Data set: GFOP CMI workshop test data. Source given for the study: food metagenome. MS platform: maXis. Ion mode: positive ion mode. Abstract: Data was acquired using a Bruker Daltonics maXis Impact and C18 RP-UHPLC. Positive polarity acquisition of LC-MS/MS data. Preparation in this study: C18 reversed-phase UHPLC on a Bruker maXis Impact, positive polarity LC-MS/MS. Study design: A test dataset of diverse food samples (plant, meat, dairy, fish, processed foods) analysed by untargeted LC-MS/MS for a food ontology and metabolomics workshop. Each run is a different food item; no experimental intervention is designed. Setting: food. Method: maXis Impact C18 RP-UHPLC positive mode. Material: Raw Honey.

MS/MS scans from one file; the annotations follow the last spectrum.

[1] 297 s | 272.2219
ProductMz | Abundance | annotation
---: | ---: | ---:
95.086 | 34 | 
105.033 | 27 | C7H5O+
105.069 | 45 | C8H9+
109.101 | 33 | C8H13+
133.100 | 100 | C10H13+
149.132 | 73 | C11H17+
153.017 | 44 | 
153.053 | 29 | 
167.141 | 44 | 
230.152 | 26 | 
[2] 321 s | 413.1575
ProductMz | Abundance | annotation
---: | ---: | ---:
159.116 | 9 | C12H15+
201.052 | 13 | C10H10NaO3+
203.054 | 10 | C8H11O6+
216.076 | 100 | C11H13NaO3+•
217.080 | 16 | 
291.172 | 7 | C19H24NaO+
309.184 | 4 | 
393.244 | 5 | 
413.157 | 39 | precursor
[3] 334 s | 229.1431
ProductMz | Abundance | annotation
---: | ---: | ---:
67.054 | 11 | C5H7+
81.069 | 7 | C6H9+
91.054 | 23 | C7H7+
93.069 | 27 | C7H9+
95.050 | 5 | 
95.085 | 100 | C7H11+
96.088 | 7 | 
109.100 | 49 | C8H13+
119.085 | 23 | C9H11+
137.095 | 49 | C9H13O+ (loss of C3H8O3)
[4] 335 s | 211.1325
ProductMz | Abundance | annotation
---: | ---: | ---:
67.053 | 19 | C5H7+
91.053 | 74 | C7H7+
93.070 | 33 | C7H9+
95.049 | 20 | C6H7O+
95.085 | 81 | C7H11+
109.101 | 40 | C8H13+
119.085 | 79 | C9H11+ (loss of C3H8O3)
137.095 | 100 | C9H13O+ (loss of C3H6O2)
147.080 | 41 | C10H11O+ (loss of C2H8O2)
165.090 | 18 | C10H13O2+ (loss of C2H6O)
[5] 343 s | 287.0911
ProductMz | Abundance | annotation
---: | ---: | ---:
119.049 | 7 | C8H7O+
133.064 | 17 | C9H9O+
147.044 | 21 | C9H7O2+
153.018 | 100 | C7H5O4+
154.022 | 8 | 
161.059 | 37 | C10H9O2+
167.034 | 35 | C8H7O4+
201.052 | 4 | 
285.075 | 4 | 
287.090 | 16 | precursor
[6] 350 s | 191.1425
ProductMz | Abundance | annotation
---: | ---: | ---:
91.054 | 19 | C7H7+
105.069 | 19 | C8H9+ (loss of C5H10O)
107.084 | 18 | C8H11+ (loss of C5H8O)
121.064 | 52 | C8H9O+ (loss of C5H10)
131.085 | 29 | C10H11+ (loss of C3H8O)
135.079 | 29 | C9H11O+ (loss of C4H8)
148.087 | 41 | C10H12O+•
149.095 | 19 | C10H13O+ (loss of C3H6)
173.131 | 18 | C13H17+ (loss of H2O)
191.143 | 100 | precursor
[7] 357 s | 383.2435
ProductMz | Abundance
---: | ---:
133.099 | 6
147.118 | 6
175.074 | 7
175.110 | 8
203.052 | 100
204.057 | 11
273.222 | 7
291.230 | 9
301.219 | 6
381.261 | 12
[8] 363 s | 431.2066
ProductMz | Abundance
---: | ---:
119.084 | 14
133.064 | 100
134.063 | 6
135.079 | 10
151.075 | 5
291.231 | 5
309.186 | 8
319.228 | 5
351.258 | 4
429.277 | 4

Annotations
1 (272.2219): Composition C15H30NO3+; not identified further.
2 (413.1575): C21H26NaO7+; most likely C21H26O7 as [M+Na]+. No structure assigned.
Candidates for C21H26O7 [M+Na]+, with the chance of each: C=CCc1cc(OC)c(OC(CO)C(O)c2ccc(O)c(OC)c2)c(OC)c1 (in silico): 0.07; C=CCc1cc(OC)c(OC(C)C(O)c2cc(O)c(O)c(OC)c2)c(OC)c1 (in silico): 0.06; something else: 0.87
3 (229.1431): C12H21O4+; most likely C12H20O4 as [M+H]+. No structure assigned.
4 (211.1325): Composition C12H19O3+; not identified further.
5 (287.0911): Neutral formula C16H14O5 ([M+H]+); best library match isosakuranetin, SMILES COc1ccc(C2CC(=O)c3c(O)cc(O)cc3O2)cc1.
6 (191.1425): Composition C13H19O+; not identified further.
7 (383.2435): No annotation.
8 (431.2066): No confident match or formula.
